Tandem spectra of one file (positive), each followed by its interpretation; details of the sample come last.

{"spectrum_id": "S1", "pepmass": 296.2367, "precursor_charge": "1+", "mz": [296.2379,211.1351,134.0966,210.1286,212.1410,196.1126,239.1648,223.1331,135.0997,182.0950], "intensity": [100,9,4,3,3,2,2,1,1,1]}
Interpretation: Likely formula C21H29N ([M+H]+, ion C21H30N+). (p = 0.90). RT 31.3 min.
Fragment ions: 134.0966 = C9H12N+ (C12H18 lost); 196.1126 = C14H14N+ (C7H16 lost); 210.1286 = C15H16N+ (C6H14 lost); 211.1351 = C15H17N+•; 296.2379 = precursor

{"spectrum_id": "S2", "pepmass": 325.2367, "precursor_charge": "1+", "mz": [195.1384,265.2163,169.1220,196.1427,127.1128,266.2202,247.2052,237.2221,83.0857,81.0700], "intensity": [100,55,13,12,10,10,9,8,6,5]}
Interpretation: Likely formula C19H32O4 ([M+H]+, ion C19H33O4+). (p = 0.95). RT 29.6 min.
Fragment ions: 81.0700 = C6H9+; 83.0857 = C6H11+; 127.1128 = C8H15O+ (C11H18O3 lost); 169.1220 = C10H17O2+ (C9H16O2 lost); 195.1384 = C12H19O2+ (C7H14O2 lost); 237.2221 = C16H29O+ (C3H4O3 lost); 247.2052 = C17H27O+ (C2H6O3 lost); 265.2163 = C17H29O2+ (C2H4O2 lost)

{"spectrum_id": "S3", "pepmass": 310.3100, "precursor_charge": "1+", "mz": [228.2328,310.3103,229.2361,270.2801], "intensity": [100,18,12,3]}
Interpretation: Composition C20H40NO+; not identified further. (p = 1.00). RT 31.8 min.
Fragment ions: 228.2328 = C14H30NO+ (C6H10 lost); 310.3103 = precursor

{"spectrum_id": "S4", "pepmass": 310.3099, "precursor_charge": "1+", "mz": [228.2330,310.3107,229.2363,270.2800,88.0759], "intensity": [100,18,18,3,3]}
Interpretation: Likely formula C20H39NO ([M+H]+, ion C20H40NO+). (p = 0.92). RT 31.7 min.
Candidates for C20H39NO [M+H]+, with the chance of each: N-cyclohexyltetradecanamide, CCCCCCCCCCCCCC(=O)NC1CCCCC1: 46%; none of these: 54%
Fragment ions: 228.2330 = C14H30NO+ (C6H10 lost); 310.3107 = precursor

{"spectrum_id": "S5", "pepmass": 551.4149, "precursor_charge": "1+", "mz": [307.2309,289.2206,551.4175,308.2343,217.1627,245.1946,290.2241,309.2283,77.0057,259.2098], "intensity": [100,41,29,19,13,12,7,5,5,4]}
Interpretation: Likely formula C30H62O4S2 ([M+H]+, ion C30H63O4S2+). (p = 0.91). RT 28.7 min.
Candidates for C30H62O4S2 [M+H]+, with the chance of each: CCCCCCCCCCCCS(=O)CCOCCOCCS(=O)CCCCCCCCCCCC (in silico): 19%; none of these: 81%
Fragment ions: 77.0057 = C2H5OS+; 217.1627 = C12H25OS+; 245.1946 = C14H29OS+; 259.2098 = C15H31OS+; 289.2206 = C16H33O2S+; 307.2309 = C16H35O3S+; 551.4175 = precursor

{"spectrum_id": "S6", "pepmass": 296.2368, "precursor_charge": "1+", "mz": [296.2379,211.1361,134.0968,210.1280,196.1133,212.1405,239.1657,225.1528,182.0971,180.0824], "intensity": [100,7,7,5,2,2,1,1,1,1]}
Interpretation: Likely formula C21H29N ([M+H]+, ion C21H30N+). (p = 0.90). RT 31.3 min.
Fragment ions: 134.0968 = C9H12N+ (C12H18 lost); 182.0971 = C13H12N+ (C8H18 lost); 196.1133 = C14H14N+ (C7H16 lost); 210.1280 = C15H16N+ (C6H14 lost); 211.1361 = C15H17N+•; 296.2379 = precursor

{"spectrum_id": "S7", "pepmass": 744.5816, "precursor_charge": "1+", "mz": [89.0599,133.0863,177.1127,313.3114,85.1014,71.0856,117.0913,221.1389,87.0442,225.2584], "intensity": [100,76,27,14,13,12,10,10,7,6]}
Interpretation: Likely formula C38H78O12 ([M+NH4]+, ion C38H82NO12+). Likely class: Organooxygen compounds. (p = 0.96). RT 32.8 min.
Candidates for C38H78O12 [M+NH4]+, with the chance of each: CCCCCCCCCCCCCCCCOCCOCCOCCOCCOCCOCCOCCOCCOCCOCCOCCO: 44%; none of these: 56%
Fragment ions: 71.0856 = C5H11+; 85.1014 = C6H13+; 87.0442 = C4H7O2+; 89.0599 = C4H9O2+; 117.0913 = C6H13O2+; 133.0863 = C6H13O3+; 177.1127 = C8H17O4+; 221.1389 = C10H21O5+; 225.2584 = C16H33+; 313.3114 = C20H41O2+

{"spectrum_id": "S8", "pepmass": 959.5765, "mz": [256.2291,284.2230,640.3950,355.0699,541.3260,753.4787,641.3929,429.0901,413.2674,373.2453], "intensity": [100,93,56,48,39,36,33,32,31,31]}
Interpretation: Unassigned. RT 32.2 min.

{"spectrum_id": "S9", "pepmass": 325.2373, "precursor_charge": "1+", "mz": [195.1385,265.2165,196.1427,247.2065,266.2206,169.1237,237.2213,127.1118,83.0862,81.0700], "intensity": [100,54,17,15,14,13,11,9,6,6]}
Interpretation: Likely formula C19H32O4 ([M+H]+, ion C19H33O4+). (p = 0.94). RT 29.6 min.
Fragment ions: 81.0700 = C6H9+; 83.0862 = C6H11+; 127.1118 = C8H15O+ (C11H18O3 lost); 195.1385 = C12H19O2+ (C7H14O2 lost); 237.2213 = C16H29O+ (C3H4O3 lost); 247.2065 = C17H27O+ (C2H6O3 lost); 265.2165 = C17H29O2+ (C2H4O2 lost)

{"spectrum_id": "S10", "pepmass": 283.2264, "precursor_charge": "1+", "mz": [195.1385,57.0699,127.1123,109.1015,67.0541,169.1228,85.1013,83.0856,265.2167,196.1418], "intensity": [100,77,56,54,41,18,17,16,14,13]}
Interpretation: Composition C17H31O3+; not identified further. (p = 0.99). RT 27.4 min.
Fragment ions: 57.0699 = C4H9+; 67.0541 = C5H7+; 83.0856 = C6H11+; 85.1013 = C6H13+ (C11H18O3 lost); 109.1015 = C8H13+ (C9H18O3 lost); 127.1123 = C8H15O+ (C9H16O2 lost); 169.1228 = C10H17O2+ (C7H14O lost); 195.1385 = C12H19O2+ (C5H12O lost); 265.2167 = C17H29O2+ (H2O lost)

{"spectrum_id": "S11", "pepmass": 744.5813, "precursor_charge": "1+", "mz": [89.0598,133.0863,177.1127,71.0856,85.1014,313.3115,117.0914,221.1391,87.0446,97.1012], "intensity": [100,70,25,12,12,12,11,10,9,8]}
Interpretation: Likely formula C38H78O12 ([M+NH4]+, ion C38H82NO12+). (p = 0.96). RT 32.8 min.
Candidates for C38H78O12 [M+NH4]+, with the chance of each: CCCCCCCCCCCCCCCCOCCOCCOCCOCCOCCOCCOCCOCCOCCOCCOCCO: 44%; none of these: 56%
Fragment ions: 71.0856 = C5H11+; 85.1014 = C6H13+; 87.0446 = C4H7O2+; 89.0598 = C4H9O2+; 97.1012 = C7H13+; 117.0914 = C6H13O2+; 133.0863 = C6H13O3+; 177.1127 = C8H17O4+; 221.1391 = C10H21O5+; 313.3115 = C20H41O2+

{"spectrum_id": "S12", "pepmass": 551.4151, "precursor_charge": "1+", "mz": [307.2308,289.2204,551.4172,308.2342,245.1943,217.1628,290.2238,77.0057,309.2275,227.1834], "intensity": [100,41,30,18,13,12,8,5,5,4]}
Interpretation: Likely formula C30H62O4S2 ([M+H]+, ion C30H63O4S2+). (p = 0.91). RT 28.7 min.
Candidates for C30H62O4S2 [M+H]+, with the chance of each: CCCCCCCCCCCCS(=O)CCOCCOCCS(=O)CCCCCCCCCCCC (in silico): 19%; none of these: 81%
Fragment ions: 77.0057 = C2H5OS+; 217.1628 = C12H25OS+; 245.1943 = C14H29OS+; 289.2204 = C16H33O2S+; 307.2308 = C16H35O3S+; 551.4172 = precursor

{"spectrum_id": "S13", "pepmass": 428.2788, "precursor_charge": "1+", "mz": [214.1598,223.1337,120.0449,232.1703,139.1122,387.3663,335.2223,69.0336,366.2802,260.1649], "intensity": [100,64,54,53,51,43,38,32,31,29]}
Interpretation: Likely formula C26H37NO4 ([M+H]+, ion C26H38NO4+). (p = 0.88). RT 30.9 min.
Fragment ions: 69.0336 = C4H5O+; 120.0449 = C7H6NO+; 139.1122 = C9H15O+; 214.1598 = C15H20N+; 223.1337 = C13H19O3+; 232.1703 = C15H22NO+ (C11H16O3 lost); 260.1649 = C16H22NO2+ (C10H16O2 lost); 335.2223 = C20H31O4+ (C6H7N lost); 366.2802 = C25H36NO+ (CH2O3 lost)

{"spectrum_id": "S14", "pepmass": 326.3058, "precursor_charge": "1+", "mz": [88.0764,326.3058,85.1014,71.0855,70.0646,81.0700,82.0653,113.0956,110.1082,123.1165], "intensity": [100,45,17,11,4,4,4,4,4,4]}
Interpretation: Composition C20H40NO2+; not identified further. (p = 1.00). RT 32.2 min.
Candidates for C20H39NO2 [M+H]+, with the chance of each: 1-morpholin-4-ylhexadecan-1-one, CCCCCCCCCCCCCCCC(=O)N1CCOCC1: 10%; none of these: 90%
Fragment ions: 70.0646 = C4H8N+; 71.0855 = C5H11+; 81.0700 = C6H9+; 82.0653 = C5H8N+; 85.1014 = C6H13+; 88.0764 = C4H10NO+; 113.0956 = C7H13O+; 326.3058 = precursor

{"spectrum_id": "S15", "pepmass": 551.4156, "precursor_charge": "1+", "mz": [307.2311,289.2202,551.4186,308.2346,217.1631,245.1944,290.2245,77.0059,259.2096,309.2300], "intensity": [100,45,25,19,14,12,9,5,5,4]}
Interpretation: Likely formula C30H62O4S2 ([M+H]+, ion C30H63O4S2+). (p = 0.91). RT 28.5 min.
Candidates for C30H62O4S2 [M+H]+, with the chance of each: CCCCCCCCCCCCS(=O)CCOCCOCCS(=O)CCCCCCCCCCCC (in silico): 19%; none of these: 81%
Fragment ions: 77.0059 = C2H5OS+; 217.1631 = C12H25OS+; 245.1944 = C14H29OS+; 259.2096 = C15H31OS+; 289.2202 = C16H33O2S+; 307.2311 = C16H35O3S+; 551.4186 = precursor

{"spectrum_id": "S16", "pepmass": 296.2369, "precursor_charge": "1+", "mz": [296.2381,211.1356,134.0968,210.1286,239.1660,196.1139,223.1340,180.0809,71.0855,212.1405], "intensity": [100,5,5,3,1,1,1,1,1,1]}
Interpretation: Likely formula C21H29N ([M+H]+, ion C21H30N+). (p = 0.90). RT 31.4 min.
Fragment ions: 71.0855 = C5H11+; 134.0968 = C9H12N+ (C12H18 lost); 210.1286 = C15H16N+ (C6H14 lost); 211.1356 = C15H17N+•; 296.2381 = precursor

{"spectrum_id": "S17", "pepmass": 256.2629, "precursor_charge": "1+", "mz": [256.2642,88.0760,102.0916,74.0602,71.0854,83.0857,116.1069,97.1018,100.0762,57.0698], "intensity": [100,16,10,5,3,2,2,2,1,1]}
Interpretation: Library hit: Palmitamide; C16H33NO; [M+H]+; C(C)CCCCCCCCCCCCCC(N)=O. Chain isomers are possible. RT 30.1 min.
Fragment ions: 57.0698 = C4H9+ (C12H25NO lost); 71.0854 = C5H11+ (C11H23NO lost); 74.0602 = C3H8NO+ (C13H26 lost); 83.0857 = C6H11+ (C10H23NO lost); 88.0760 = C4H10NO+ (C12H24 lost); 97.1018 = C7H13+ (C9H21NO lost); 100.0762 = C5H10NO+ (C11H24 lost); 102.0916 = C5H12NO+ (C11H22 lost); 116.1069 = C6H14NO+ (C10H20 lost); 256.2642 = precursor

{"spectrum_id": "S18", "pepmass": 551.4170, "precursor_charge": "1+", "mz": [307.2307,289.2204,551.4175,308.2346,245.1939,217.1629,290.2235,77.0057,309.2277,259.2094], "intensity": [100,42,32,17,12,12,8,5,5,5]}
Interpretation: Likely formula C30H62O4S2 ([M+H]+, ion C30H63O4S2+). (p = 0.91). RT 29.3 min.
Candidates for C30H62O4S2 [M+H]+, with the chance of each: CCCCCCCCCCCCS(=O)CCOCCOCCS(=O)CCCCCCCCCCCC (in silico): 19%; none of these: 81%
Fragment ions: 77.0057 = C2H5OS+; 217.1629 = C12H25OS+; 245.1939 = C14H29OS+; 259.2094 = C15H31OS+; 289.2204 = C16H33O2S+; 307.2307 = C16H35O3S+; 551.4175 = precursor

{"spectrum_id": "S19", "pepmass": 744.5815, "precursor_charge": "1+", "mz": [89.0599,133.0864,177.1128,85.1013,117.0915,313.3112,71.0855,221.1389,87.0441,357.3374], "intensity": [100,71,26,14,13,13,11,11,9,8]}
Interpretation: Likely formula C38H78O12 ([M+NH4]+, ion C38H82NO12+). (p = 0.96). RT 32.9 min.
Candidates for C38H78O12 [M+NH4]+, with the chance of each: CCCCCCCCCCCCCCCCOCCOCCOCCOCCOCCOCCOCCOCCOCCOCCOCCO: 44%; none of these: 56%
Fragment ions: 71.0855 = C5H11+; 85.1013 = C6H13+; 87.0441 = C4H7O2+; 89.0599 = C4H9O2+; 117.0915 = C6H13O2+; 133.0864 = C6H13O3+; 177.1128 = C8H17O4+; 221.1389 = C10H21O5+; 313.3112 = C20H41O2+; 357.3374 = C22H45O3+

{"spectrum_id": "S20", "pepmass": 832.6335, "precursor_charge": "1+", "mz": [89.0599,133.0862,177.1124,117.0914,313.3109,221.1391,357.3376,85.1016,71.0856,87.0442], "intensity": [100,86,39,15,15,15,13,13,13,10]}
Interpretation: Likely formula C42H86O14 ([M+NH4]+, ion C42H90NO14+). Likely class: Organooxygen compounds. (p = 0.94). RT 32.7 min.
Candidates for C42H86O14 [M+NH4]+, with the chance of each: CCCCCCCCCCCCCCCCOCCOCCOCCOCCOCCOCCOCCOCCOCCOCCOCCOCCOCCO: 30%; none of these: 70%
Fragment ions: 71.0856 = C5H11+; 85.1016 = C6H13+; 87.0442 = C4H7O2+; 89.0599 = C4H9O2+; 117.0914 = C6H13O2+; 133.0862 = C6H13O3+; 177.1124 = C8H17O4+; 221.1391 = C10H21O5+; 313.3109 = C20H41O2+; 357.3376 = C22H45O3+

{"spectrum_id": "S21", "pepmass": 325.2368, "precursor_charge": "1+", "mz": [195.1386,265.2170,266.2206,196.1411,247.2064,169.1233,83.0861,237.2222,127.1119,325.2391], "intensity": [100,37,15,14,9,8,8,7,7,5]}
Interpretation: Likely formula C19H32O4 ([M+H]+, ion C19H33O4+). (p = 0.94). RT 29.6 min.
Fragment ions: 83.0861 = C6H11+; 127.1119 = C8H15O+ (C11H18O3 lost); 169.1233 = C10H17O2+ (C9H16O2 lost); 195.1386 = C12H19O2+ (C7H14O2 lost); 237.2222 = C16H29O+ (C3H4O3 lost); 247.2064 = C17H27O+ (C2H6O3 lost); 265.2170 = C17H29O2+ (C2H4O2 lost); 325.2391 = precursor

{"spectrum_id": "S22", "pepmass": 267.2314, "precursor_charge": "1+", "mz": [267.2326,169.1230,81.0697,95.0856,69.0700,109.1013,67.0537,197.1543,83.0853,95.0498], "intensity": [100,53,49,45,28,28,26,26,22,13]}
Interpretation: Composition C17H31O2+; not identified further. (p = 0.99). RT 30.2 min.
Fragment ions: 67.0537 = C5H7+; 69.0700 = C5H9+ (C12H22O2 lost); 81.0697 = C6H9+ (C11H22O2 lost); 83.0853 = C6H11+ (C11H20O2 lost); 95.0498 = C6H7O+ (C11H24O lost); 95.0856 = C7H11+ (C10H20O2 lost); 109.1013 = C8H13+ (C9H18O2 lost); 169.1230 = C10H17O2+ (C7H14 lost); 197.1543 = C12H21O2+ (C5H10 lost); 267.2326 = precursor

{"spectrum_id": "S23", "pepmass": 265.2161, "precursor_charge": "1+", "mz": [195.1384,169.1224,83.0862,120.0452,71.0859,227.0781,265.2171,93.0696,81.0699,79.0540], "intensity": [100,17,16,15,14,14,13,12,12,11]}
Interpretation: Composition C17H29O2+; not identified further. (p = 0.94). RT 27.4 min.
Fragment ions: 71.0859 = C5H11+ (C12H18O2 lost); 79.0540 = C6H7+ (C11H22O2 lost); 81.0699 = C6H9+ (C11H20O2 lost); 83.0862 = C6H11+ (C11H18O2 lost); 93.0696 = C7H9+ (C10H20O2 lost); 169.1224 = C10H17O2+ (C7H12 lost); 195.1384 = C12H19O2+ (C5H10 lost); 265.2171 = precursor

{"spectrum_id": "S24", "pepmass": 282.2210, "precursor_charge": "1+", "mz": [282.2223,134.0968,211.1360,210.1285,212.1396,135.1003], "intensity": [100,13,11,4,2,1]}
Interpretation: Likely formula C20H27N ([M+H]+, ion C20H28N+). (p = 0.99). RT 30.3 min.
Candidates for C20H27N [M+H]+, with the chance of each: N-phenyl-4-(2,4,4-trimethylpentan-2-yl)aniline, CC(C)(C)CC(C)(C)c1ccc(Nc2ccccc2)cc1: 32%; DBDPA, CC(C)(C)c1ccc(Nc2ccc(C(C)(C)C)cc2)cc1: 4%; none of these: 64%
Fragment ions: 134.0968 = C9H12N+ (C11H16 lost); 210.1285 = C15H16N+ (C5H12 lost); 211.1360 = C15H17N+•; 282.2223 = precursor

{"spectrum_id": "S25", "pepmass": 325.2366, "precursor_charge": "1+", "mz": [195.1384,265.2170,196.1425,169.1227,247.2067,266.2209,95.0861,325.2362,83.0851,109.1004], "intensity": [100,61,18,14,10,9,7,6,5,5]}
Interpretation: Likely formula C19H32O4 ([M+H]+, ion C19H33O4+). (p = 0.94). RT 29.7 min.
Fragment ions: 83.0851 = C6H11+; 95.0861 = C7H11+; 109.1004 = C8H13+; 169.1227 = C10H17O2+ (C9H16O2 lost); 195.1384 = C12H19O2+ (C7H14O2 lost); 247.2067 = C17H27O+ (C2H6O3 lost); 265.2170 = C17H29O2+ (C2H4O2 lost); 325.2362 = precursor

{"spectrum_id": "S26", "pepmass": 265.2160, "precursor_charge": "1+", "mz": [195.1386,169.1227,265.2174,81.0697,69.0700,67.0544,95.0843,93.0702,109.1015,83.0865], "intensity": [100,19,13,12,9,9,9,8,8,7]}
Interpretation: Composition C17H29O2+; not identified further. (p = 0.94). RT 27.4 min.
Fragment ions: 67.0544 = C5H7+ (C12H22O2 lost); 69.0700 = C5H9+ (C12H20O2 lost); 81.0697 = C6H9+ (C11H20O2 lost); 83.0865 = C6H11+ (C11H18O2 lost); 93.0702 = C7H9+ (C10H20O2 lost); 109.1015 = C8H13+ (C9H16O2 lost); 169.1227 = C10H17O2+ (C7H12 lost); 195.1386 = C12H19O2+ (C5H10 lost); 265.2174 = precursor

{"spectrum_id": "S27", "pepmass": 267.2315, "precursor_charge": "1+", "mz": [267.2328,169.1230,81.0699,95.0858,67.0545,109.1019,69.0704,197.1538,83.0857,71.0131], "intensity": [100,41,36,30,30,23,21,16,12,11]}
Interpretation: Composition C17H31O2+; not identified further. (p = 0.99). RT 30.2 min.
Fragment ions: 67.0545 = C5H7+; 69.0704 = C5H9+ (C12H22O2 lost); 71.0131 = C3H3O2+ (C14H28 lost); 81.0699 = C6H9+ (C11H22O2 lost); 83.0857 = C6H11+ (C11H20O2 lost); 95.0858 = C7H11+ (C10H20O2 lost); 109.1019 = C8H13+ (C9H18O2 lost); 169.1230 = C10H17O2+ (C7H14 lost); 197.1538 = C12H21O2+ (C5H10 lost); 267.2328 = precursor

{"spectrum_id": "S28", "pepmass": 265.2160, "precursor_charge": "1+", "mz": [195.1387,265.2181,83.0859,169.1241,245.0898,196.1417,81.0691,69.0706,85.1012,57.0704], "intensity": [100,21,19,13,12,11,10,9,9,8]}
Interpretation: Composition C17H29O2+; not identified further. (p = 0.94). RT 27.4 min.
Fragment ions: 57.0704 = C4H9+; 69.0706 = C5H9+ (C12H20O2 lost); 81.0691 = C6H9+ (C11H20O2 lost); 83.0859 = C6H11+ (C11H18O2 lost); 85.1012 = C6H13+ (C11H16O2 lost); 195.1387 = C12H19O2+ (C5H10 lost); 265.2181 = precursor

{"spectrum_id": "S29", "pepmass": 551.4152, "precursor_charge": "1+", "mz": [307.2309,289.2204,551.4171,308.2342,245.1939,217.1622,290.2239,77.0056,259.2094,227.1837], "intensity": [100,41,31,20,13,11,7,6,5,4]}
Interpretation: Likely formula C30H62O4S2 ([M+H]+, ion C30H63O4S2+). (p = 0.91). RT 28.8 min.
Candidates for C30H62O4S2 [M+H]+, with the chance of each: CCCCCCCCCCCCS(=O)CCOCCOCCS(=O)CCCCCCCCCCCC (in silico): 19%; none of these: 81%
Fragment ions: 77.0056 = C2H5OS+; 217.1622 = C12H25OS+; 245.1939 = C14H29OS+; 259.2094 = C15H31OS+; 289.2204 = C16H33O2S+; 307.2309 = C16H35O3S+; 551.4171 = precursor

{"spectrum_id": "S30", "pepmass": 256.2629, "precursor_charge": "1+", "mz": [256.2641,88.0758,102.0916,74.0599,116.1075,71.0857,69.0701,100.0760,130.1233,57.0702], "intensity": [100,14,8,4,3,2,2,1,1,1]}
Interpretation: C16H33NO, seen as [M+H]+. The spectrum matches Palmitamide, CCCCCCCCCCCCCCCC(N)=O (MSI level 2). Chain isomers are possible. RT 30.1 min.
Fragment ions: 57.0702 = C4H9+ (C12H25NO lost); 69.0701 = C5H9+ (C11H25NO lost); 71.0857 = C5H11+ (C11H23NO lost); 74.0599 = C3H8NO+ (C13H26 lost); 88.0758 = C4H10NO+ (C12H24 lost); 100.0760 = C5H10NO+ (C11H24 lost); 102.0916 = C5H12NO+ (C11H22 lost); 116.1075 = C6H14NO+ (C10H20 lost); 130.1233 = C7H16NO+ (C9H18 lost); 256.2641 = precursor

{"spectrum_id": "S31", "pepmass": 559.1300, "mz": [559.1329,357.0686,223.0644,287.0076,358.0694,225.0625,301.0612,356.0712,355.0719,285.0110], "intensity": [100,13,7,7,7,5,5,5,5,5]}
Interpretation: Not annotated. RT 30.9 min.

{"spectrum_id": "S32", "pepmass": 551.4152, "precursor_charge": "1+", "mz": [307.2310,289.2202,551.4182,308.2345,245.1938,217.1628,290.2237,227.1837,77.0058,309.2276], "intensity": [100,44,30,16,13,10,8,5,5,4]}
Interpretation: Likely formula C30H62O4S2 ([M+H]+, ion C30H63O4S2+). (p = 0.91). RT 28.5 min.
Candidates for C30H62O4S2 [M+H]+, with the chance of each: CCCCCCCCCCCCS(=O)CCOCCOCCS(=O)CCCCCCCCCCCC (in silico): 19%; none of these: 81%
Fragment ions: 77.0058 = C2H5OS+; 217.1628 = C12H25OS+; 227.1837 = C14H27S+; 245.1938 = C14H29OS+; 289.2202 = C16H33O2S+; 307.2310 = C16H35O3S+; 551.4182 = precursor

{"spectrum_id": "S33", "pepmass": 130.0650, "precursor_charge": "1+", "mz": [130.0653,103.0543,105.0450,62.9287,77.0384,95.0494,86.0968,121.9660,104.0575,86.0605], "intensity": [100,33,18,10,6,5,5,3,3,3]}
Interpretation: Composition C9H8N+; not identified further. (p = 0.99). RT 30.9 min.
Fragment ions: 77.0384 = C6H5+ (C3H3N lost); 103.0543 = C8H7+ (HCN lost); 130.0653 = precursor

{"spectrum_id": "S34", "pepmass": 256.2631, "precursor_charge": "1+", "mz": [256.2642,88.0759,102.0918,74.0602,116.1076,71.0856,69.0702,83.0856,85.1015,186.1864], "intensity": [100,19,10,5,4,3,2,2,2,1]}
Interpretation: Level 2: Palmitamide | C16H33NO | [M+H]+ | CCCCCCCCCCCCCCCC(N)=O Chain, branch and double-bond positions are not determined. RT 30.0 min.
Fragment ions: 69.0702 = C5H9+ (C11H25NO lost); 71.0856 = C5H11+ (C11H23NO lost); 74.0602 = C3H8NO+ (C13H26 lost); 83.0856 = C6H11+ (C10H23NO lost); 85.1015 = C6H13+ (C10H21NO lost); 88.0759 = C4H10NO+ (C12H24 lost); 102.0918 = C5H12NO+ (C11H22 lost); 116.1076 = C6H14NO+ (C10H20 lost); 186.1864 = C11H24NO+ (C5H10 lost); 256.2642 = precursor

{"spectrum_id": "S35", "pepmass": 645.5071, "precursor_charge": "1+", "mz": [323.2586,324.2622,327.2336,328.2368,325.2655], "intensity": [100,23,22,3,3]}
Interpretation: Composition C40H69O6+; not identified further. (p = 0.94). RT 28.2 min.
Fragment ions: 323.2586 = C20H35O3+; 327.2336 = C22H31O2+

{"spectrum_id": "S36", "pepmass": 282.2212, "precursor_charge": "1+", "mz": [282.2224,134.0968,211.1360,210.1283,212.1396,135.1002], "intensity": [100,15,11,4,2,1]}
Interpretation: Likely formula C20H27N ([M+H]+, ion C20H28N+). (p = 0.99). RT 30.3 min.
Candidates for C20H27N [M+H]+, with the chance of each: N-phenyl-4-(2,4,4-trimethylpentan-2-yl)aniline, CC(C)(C)CC(C)(C)c1ccc(Nc2ccccc2)cc1: 32%; DBDPA, CC(C)(C)c1ccc(Nc2ccc(C(C)(C)C)cc2)cc1: 4%; none of these: 64%
Fragment ions: 134.0968 = C9H12N+ (C11H16 lost); 210.1283 = C15H16N+ (C5H12 lost); 211.1360 = C15H17N+•; 282.2224 = precursor

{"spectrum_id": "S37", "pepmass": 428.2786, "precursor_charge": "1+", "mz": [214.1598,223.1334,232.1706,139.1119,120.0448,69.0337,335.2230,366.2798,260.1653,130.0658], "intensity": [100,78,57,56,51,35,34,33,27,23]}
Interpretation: Likely formula C26H37NO4 ([M+H]+, ion C26H38NO4+). (p = 0.88). RT 30.8 min.
Fragment ions: 69.0337 = C4H5O+; 120.0448 = C7H6NO+; 130.0658 = C9H8N+; 139.1119 = C9H15O+; 214.1598 = C15H20N+; 223.1334 = C13H19O3+; 232.1706 = C15H22NO+ (C11H16O3 lost); 260.1653 = C16H22NO2+ (C10H16O2 lost); 335.2230 = C20H31O4+ (C6H7N lost); 366.2798 = C25H36NO+ (CH2O3 lost)

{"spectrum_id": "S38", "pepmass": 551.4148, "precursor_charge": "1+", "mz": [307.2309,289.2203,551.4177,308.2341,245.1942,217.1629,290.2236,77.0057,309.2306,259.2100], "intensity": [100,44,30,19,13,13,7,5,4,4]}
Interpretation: Likely formula C30H62O4S2 ([M+H]+, ion C30H63O4S2+). (p = 0.91). RT 28.7 min.
Candidates for C30H62O4S2 [M+H]+, with the chance of each: CCCCCCCCCCCCS(=O)CCOCCOCCS(=O)CCCCCCCCCCCC (in silico): 19%; none of these: 81%
Fragment ions: 77.0057 = C2H5OS+; 217.1629 = C12H25OS+; 245.1942 = C14H29OS+; 259.2100 = C15H31OS+; 289.2203 = C16H33O2S+; 307.2309 = C16H35O3S+; 551.4177 = precursor

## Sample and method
Source: Pseudomonas putida
MS platform: maXis
Preparation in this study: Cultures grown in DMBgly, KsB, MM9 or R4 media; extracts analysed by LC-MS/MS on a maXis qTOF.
Sample metadata: medium: DMBgly; strain: BW11M1
Project: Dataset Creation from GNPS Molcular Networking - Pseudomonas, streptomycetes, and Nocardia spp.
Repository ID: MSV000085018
